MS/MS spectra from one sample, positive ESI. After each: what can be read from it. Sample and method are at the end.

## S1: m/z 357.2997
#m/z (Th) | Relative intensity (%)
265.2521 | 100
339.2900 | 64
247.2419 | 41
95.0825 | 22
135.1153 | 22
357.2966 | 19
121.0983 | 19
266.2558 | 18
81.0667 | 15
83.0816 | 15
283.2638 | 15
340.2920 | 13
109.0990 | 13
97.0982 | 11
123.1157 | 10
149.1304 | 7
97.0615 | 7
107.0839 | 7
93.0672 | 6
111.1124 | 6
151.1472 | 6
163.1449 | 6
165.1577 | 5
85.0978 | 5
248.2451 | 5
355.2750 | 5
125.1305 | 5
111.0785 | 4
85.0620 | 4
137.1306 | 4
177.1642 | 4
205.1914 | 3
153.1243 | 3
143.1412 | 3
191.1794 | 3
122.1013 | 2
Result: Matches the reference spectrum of MG 18:1: C21H40O4, ion [M+H]+. The chain is known only by its carbons and double bonds. Class: monoacylglycerol. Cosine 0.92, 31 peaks. Eluted at 9.7 min.
Peak formulas, by exact mass: 107.0839 C8H11+ | 123.1157 C9H15+ | 135.1153 C10H15+ | 151.1472 C11H19+ | 177.1642 C13H21+ (loss of C8H20O4) | 191.1794 C14H23+ (loss of C7H18O4) | 247.2419 C18H31+ (loss of C3H10O4) | 265.2521 C18H33O+ (loss of C3H8O3) | 283.2638 C18H35O2+ (loss of C3H6O2) | 339.2900 C21H39O3+ (loss of H2O) | 357.2966 C21H41O4+ precursor

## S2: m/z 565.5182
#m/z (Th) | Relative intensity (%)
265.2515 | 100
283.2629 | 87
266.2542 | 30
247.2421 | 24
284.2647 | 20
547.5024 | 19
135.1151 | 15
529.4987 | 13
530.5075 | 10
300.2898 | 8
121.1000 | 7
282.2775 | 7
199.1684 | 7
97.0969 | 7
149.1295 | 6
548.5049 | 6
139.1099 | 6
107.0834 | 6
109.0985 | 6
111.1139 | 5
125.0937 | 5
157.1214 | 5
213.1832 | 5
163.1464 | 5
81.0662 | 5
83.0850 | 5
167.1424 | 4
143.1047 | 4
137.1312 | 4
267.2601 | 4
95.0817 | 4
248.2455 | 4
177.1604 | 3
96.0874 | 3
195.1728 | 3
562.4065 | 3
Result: Composition C36H69O4+; not identified further. Class: Fatty Acyls. Eluted at 10.5 min.
Peak formulas, by exact mass: 83.0850 C6H11+ | 121.1000 C9H13+ | 135.1151 C10H15+ | 137.1312 C10H17+ | 157.1214 C9H17O2+ | 163.1464 C12H19+ | 167.1424 C11H19O+ | 199.1684 C12H23O2+ | 213.1832 C13H25O2+ | 247.2421 C18H31+ | 265.2515 C18H33O+ | 283.2629 C18H35O2+ | 529.4987 C36H65O2+ (loss of 2 H2O) | 547.5024 C36H67O3+ (loss of H2O)

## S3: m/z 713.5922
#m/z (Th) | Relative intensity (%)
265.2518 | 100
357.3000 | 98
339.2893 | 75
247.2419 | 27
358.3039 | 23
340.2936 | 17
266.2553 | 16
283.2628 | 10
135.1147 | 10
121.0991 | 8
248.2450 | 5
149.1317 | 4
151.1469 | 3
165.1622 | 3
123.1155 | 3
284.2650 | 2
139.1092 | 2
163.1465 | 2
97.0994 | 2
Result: Composition C42H81O8+; not identified further. Class: Glycerolipids. Eluted at 9.9 min.
Peak formulas, by exact mass: 247.2419 C18H31+ | 265.2518 C18H33O+ | 283.2628 C18H35O2+ | 339.2893 C21H39O3+ | 357.3000 C21H41O4+

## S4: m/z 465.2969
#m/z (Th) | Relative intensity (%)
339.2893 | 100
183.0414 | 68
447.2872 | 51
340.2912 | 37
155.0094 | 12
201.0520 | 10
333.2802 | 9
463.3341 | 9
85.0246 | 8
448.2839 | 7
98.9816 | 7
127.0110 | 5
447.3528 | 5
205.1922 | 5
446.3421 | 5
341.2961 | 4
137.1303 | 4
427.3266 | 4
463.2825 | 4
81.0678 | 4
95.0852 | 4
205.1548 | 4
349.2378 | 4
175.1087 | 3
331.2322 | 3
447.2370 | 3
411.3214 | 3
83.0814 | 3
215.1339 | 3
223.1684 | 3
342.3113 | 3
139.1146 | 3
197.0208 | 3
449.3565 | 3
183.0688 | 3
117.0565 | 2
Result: Ion C23H46O7P+, likely [M+H]+ of C23H45O7P; structure open. Class: Glycerophospholipids. Eluted at 9.2 min.
Possible structures for C23H45O7P [M+H]+ (probability): CCCCCCCCC=CCCCCCCCC(=O)OCC(O)COP(=O)(O)OCC, p=0.50 | CCCCCCCCC=CCCCCCCCC(=O)OCC(O)COP(=O)(OC)OC, p=0.18 | not listed, p=0.32
Peak formulas, by exact mass: 155.0094 C3H8O5P+ | 183.0414 C5H12O5P+ | 201.0520 C5H14O6P+ | 339.2893 C21H39O3+ (loss of C2H7O4P) | 447.2872 C23H44O6P+ (loss of H2O)

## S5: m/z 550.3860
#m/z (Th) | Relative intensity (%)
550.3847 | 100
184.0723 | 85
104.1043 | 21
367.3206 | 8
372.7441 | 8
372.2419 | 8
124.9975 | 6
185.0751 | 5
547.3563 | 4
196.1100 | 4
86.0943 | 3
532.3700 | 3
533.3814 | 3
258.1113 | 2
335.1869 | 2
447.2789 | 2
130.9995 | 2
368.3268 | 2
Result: [M+H]+ of LPC 20:1, C28H56NO7P. Eluted at 8.6 min.
Peak formulas, by exact mass: 184.0723 C5H15NO4P+ | 367.3206 C23H43O3+ (loss of C5H14NO4P) | 550.3847 C28H57NO7P+ precursor

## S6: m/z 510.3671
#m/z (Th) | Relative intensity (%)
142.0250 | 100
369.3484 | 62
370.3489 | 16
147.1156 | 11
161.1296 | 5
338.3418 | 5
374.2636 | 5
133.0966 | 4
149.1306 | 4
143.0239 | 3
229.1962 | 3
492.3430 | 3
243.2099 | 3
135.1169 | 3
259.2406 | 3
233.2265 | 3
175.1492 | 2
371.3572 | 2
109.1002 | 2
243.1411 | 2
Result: C29H52NO4P, [M+H]+: CC(C)CCCC(C)C1CCC2C3CC=C4CC(OP(=O)(O)OCCN)CCC4(C)C3CCC12C or an isomer (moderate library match). Eluted at 9.3 min.
Peak formulas, by exact mass: 109.1002 C8H13+ | 135.1169 C10H15+ | 142.0250 C2H9NO4P+ | 147.1156 C11H15+ | 233.2265 C17H29+ | 243.2099 C18H27+ | 259.2406 C19H31+ | 369.3484 C27H45+ (loss of C2H8NO4P)

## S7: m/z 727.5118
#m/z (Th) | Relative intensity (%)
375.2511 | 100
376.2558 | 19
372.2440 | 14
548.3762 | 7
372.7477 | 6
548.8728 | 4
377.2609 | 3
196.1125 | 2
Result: Composition C42H72NaO8+; not identified further. Eluted at 8.6 min.

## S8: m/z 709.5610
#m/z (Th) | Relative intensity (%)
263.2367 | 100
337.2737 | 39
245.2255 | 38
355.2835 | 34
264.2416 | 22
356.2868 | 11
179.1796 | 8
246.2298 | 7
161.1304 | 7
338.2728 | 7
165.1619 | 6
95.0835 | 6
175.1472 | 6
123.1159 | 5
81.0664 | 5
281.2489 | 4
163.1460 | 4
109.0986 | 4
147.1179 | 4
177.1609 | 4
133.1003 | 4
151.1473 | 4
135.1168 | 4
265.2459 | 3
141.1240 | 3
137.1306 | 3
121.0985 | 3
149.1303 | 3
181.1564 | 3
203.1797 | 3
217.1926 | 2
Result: Composition C42H77O8+; not identified further. Eluted at 9.2 min.
Peak formulas, by exact mass: 123.1159 C9H15+ | 165.1619 C12H21+ | 175.1472 C13H19+ | 179.1796 C13H23+ | 245.2255 C18H29+ | 263.2367 C18H31O+ | 337.2737 C21H37O3+ | 355.2835 C21H39O4+

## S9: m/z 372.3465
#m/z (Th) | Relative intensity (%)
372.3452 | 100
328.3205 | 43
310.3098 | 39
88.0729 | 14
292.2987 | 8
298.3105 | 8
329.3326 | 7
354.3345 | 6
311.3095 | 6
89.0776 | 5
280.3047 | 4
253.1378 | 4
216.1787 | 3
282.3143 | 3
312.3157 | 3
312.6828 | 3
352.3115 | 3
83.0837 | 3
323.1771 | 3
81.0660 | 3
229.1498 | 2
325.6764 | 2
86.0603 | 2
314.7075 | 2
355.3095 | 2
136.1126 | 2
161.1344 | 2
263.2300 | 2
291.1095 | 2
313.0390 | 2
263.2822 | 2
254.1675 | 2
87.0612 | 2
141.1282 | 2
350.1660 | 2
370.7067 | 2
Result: Composition C22H46NO3+; not identified further. Eluted at 8.3 min.
Peak formulas, by exact mass: 86.0603 C4H8NO+ | 282.3143 C19H40N+ (loss of C3H6O3) | 292.2987 C20H38N+ (loss of C2H8O3) | 298.3105 C19H40NO+ (loss of C3H6O2) | 310.3098 C20H40NO+ (loss of C2H6O2) | 328.3205 C20H42NO2+ (loss of C2H4O) | 354.3345 C22H44NO2+ (loss of H2O) | 372.3452 C22H46NO3+ precursor

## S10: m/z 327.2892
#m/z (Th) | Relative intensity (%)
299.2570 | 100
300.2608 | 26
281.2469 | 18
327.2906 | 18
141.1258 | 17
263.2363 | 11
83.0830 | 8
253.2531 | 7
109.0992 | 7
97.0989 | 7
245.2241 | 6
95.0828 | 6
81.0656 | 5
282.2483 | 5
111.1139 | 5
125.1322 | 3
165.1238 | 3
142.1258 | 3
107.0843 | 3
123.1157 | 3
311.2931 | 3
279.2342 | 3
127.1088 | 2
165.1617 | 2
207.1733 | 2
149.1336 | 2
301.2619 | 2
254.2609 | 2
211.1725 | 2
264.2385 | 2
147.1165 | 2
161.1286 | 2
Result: Ion C20H39O3+, likely [M+H]+ of C20H38O3; structure open. Eluted at 10.6 min.
Possible structures for C20H38O3 [M+H]+ (probability): ethyl 10-oxooctadecanoate, CCCCCCCCC(=O)CCCCCCCCC(=O)OCC, p=0.25 | not listed, p=0.75
Peak formulas, by exact mass: 141.1258 C9H17O+ (loss of C11H22O2) | 245.2241 C18H29+ (loss of C2H10O3) | 253.2531 C17H33O+ (loss of C3H6O2) | 263.2363 C18H31O+ (loss of C2H8O2) | 281.2469 C18H33O2+ (loss of C2H6O) | 299.2570 C18H35O3+ (loss of C2H4) | 327.2906 C20H39O3+ precursor

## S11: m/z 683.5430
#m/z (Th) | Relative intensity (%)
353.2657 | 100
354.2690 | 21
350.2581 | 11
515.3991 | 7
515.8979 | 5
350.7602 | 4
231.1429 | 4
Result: Composition C38H76NaO8+; not identified further. Eluted at 9.4 min.

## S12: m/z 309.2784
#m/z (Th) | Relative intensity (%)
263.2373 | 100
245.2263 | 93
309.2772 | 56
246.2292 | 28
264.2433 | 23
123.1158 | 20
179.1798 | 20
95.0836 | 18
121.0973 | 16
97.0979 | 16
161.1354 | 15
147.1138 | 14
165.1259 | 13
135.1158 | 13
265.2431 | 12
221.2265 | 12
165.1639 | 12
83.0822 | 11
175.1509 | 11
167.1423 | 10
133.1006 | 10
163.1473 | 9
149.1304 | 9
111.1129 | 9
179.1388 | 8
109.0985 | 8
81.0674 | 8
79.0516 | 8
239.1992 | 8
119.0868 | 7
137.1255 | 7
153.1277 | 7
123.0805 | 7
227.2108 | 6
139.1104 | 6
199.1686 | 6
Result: Ion C20H37O2+, likely [M+H]+ of C20H36O2; structure open. Class: Fatty Acyls. Eluted at 9.8 min.
Peak formulas, by exact mass: 123.0805 C8H11O+ (loss of C12H26O) | 123.1158 C9H15+ (loss of C11H22O2) | 133.1006 C10H13+ (loss of C10H24O2) | 135.1158 C10H15+ (loss of C10H22O2) | 139.1104 C9H15O+ (loss of C11H22O) | 153.1277 C10H17O+ (loss of C10H20O) | 163.1473 C12H19+ (loss of C8H18O2) | 165.1259 C11H17O+ (loss of C9H20O) | 165.1639 C12H21+ (loss of C8H16O2) | 167.1423 C11H19O+ (loss of C9H18O) | 179.1798 C13H23+ (loss of C7H14O2) | 199.1686 C12H23O2+ (loss of C8H14) | 221.2265 C16H29+ (loss of C4H8O2) | 239.1992 C15H27O2+ (loss of C5H10) | 245.2263 C18H29+ (loss of C2H8O2) | 263.2373 C18H31O+ (loss of C2H6O) | 309.2772 C20H37O2+ precursor

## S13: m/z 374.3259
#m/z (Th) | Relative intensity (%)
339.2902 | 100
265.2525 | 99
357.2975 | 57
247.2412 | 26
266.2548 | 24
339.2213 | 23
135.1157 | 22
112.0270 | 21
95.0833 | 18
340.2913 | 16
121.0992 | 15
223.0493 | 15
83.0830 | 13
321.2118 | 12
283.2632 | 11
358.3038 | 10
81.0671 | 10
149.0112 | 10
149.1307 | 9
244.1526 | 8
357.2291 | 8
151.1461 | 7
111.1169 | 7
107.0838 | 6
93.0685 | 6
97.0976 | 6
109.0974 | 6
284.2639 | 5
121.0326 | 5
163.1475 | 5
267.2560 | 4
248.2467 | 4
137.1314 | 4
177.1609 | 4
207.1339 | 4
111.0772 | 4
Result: [M+NH4]+ of MG 18:1, C21H40O4. Eluted at 9.7 min.
Peak formulas, by exact mass: 93.0685 C7H9+ | 111.1169 C8H15+ | 135.1157 C10H15+ | 137.1314 C10H17+ | 149.1307 C11H17+ | 163.1475 C12H19+ | 247.2412 C18H31+ (loss of C3H13NO4) | 265.2525 C18H33O+ (loss of C3H11NO3) | 283.2632 C18H35O2+ (loss of C3H9NO2) | 339.2902 C21H39O3+ (loss of H2O + NH3) | 357.2975 C21H41O4+ (loss of NH3)

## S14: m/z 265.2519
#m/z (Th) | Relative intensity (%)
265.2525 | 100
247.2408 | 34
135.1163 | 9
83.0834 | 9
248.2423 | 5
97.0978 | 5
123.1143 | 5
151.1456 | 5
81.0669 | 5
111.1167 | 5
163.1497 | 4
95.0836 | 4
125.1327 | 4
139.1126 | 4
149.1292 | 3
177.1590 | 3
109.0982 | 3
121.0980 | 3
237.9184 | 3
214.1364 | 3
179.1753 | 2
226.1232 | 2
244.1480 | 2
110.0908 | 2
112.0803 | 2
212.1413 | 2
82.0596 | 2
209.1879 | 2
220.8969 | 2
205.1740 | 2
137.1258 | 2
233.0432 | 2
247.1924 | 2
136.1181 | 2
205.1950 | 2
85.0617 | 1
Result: Composition C18H33O+; not identified further. Eluted at 10.4 min.
Peak formulas, by exact mass: 111.1167 C8H15+ (loss of C10H18O) | 125.1327 C9H17+ (loss of C9H16O) | 135.1163 C10H15+ (loss of C8H18O) | 205.1950 C15H25+ (loss of C3H8O) | 209.1879 C14H25O+ (loss of C4H8) | 247.2408 C18H31+ (loss of H2O) | 265.2525 C18H33O+ precursor

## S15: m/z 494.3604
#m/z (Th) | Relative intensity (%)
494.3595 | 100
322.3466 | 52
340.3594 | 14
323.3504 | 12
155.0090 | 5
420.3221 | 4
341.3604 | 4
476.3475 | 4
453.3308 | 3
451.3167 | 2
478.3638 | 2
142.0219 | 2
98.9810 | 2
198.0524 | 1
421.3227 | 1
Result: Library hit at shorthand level: LPE O-20:1 | C25H52NO6P | [M+H]+. Belongs to ether lysophosphatidylethanolamine. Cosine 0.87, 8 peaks. Eluted at 9.6 min.
Peak formulas, by exact mass: 155.0090 C3H8O5P+ | 198.0524 C5H13NO5P+ | 322.3466 C22H44N+ (loss of C3H9O6P) | 420.3221 C22H47NO4P+ (loss of C3H6O2) | 476.3475 C25H51NO5P+ (loss of H2O) | 494.3595 C25H53NO6P+ precursor

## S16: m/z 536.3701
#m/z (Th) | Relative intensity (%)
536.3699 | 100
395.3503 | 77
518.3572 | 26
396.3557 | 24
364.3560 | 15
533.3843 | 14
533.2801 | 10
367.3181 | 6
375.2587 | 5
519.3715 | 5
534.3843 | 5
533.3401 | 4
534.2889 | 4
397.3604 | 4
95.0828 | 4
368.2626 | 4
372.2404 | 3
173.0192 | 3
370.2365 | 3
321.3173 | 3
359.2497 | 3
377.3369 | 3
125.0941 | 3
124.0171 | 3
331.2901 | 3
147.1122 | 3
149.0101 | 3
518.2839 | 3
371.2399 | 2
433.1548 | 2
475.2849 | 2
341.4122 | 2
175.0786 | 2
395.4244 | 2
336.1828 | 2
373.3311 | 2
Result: Lipid: LPE 22:1 (C27H54NO7P, [M+H]+). Eluted at 9.4 min.
Peak formulas, by exact mass: 173.0192 C3H10O6P+ | 364.3560 C24H46NO+ (loss of C3H9O6P) | 367.3181 C23H43O3+ (loss of C4H12NO4P) | 395.3503 C25H47O3+ (loss of C2H8NO4P) | 518.3572 C27H53NO6P+ (loss of H2O) | 536.3699 C27H55NO7P+ precursor

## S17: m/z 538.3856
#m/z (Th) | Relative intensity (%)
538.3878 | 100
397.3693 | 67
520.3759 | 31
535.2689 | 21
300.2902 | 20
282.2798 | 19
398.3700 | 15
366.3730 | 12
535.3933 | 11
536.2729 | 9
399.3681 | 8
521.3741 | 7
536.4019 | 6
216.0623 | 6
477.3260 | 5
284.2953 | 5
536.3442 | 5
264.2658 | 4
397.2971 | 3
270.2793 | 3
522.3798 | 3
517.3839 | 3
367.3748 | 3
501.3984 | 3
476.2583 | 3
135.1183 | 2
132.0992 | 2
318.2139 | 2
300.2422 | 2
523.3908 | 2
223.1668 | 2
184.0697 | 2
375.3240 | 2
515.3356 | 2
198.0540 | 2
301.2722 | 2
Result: lysophosphatidylethanolamine; LPE 22:0; C27H56NO7P; [M+H]+. Branching and the place of the chain on the backbone are not determined. Eluted at 10.2 min.
Peak formulas, by exact mass: 216.0623 C5H15NO6P+ | 264.2658 C18H34N+ | 270.2793 C17H36NO+ | 282.2798 C18H36NO+ | 284.2953 C18H38NO+ | 300.2902 C18H38NO2+ | 366.3730 C24H48NO+ (loss of C3H9O6P) | 520.3759 C27H55NO6P+ (loss of H2O) | 538.3878 C27H57NO7P+ precursor

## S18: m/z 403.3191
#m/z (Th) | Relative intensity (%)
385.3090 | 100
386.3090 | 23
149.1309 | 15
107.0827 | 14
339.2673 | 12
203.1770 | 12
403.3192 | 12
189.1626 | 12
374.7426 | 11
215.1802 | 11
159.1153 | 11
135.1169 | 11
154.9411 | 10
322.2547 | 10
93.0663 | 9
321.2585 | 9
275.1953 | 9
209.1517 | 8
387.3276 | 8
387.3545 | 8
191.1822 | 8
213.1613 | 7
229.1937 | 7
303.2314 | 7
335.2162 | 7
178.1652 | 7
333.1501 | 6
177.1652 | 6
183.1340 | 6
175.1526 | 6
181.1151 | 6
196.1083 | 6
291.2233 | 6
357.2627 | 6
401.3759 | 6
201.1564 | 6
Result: Composition C26H43O3+; not identified further. Class: Steroids and steroid derivatives. Eluted at 8.6 min.
Peak formulas, by exact mass: 135.1169 C10H15+ | 149.1309 C11H17+ | 159.1153 C12H15+ | 189.1626 C14H21+ | 203.1770 C15H23+ | 209.1517 C13H21O2+ (loss of C13H22O) | 213.1613 C16H21+ (loss of C10H22O3) | 229.1937 C17H25+ (loss of C9H18O3) | 303.2314 C20H31O2+ (loss of C6H12O) | 339.2673 C24H35O+ (loss of C2H8O2) | 385.3090 C26H41O2+ (loss of H2O) | 403.3192 C26H43O3+ precursor

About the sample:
Species: Mus musculus
Mass spectrometer: maXis
Preparation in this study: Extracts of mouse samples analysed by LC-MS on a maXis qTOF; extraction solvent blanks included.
Genotype: Iga knockout
Model: MUP-uPA
Title: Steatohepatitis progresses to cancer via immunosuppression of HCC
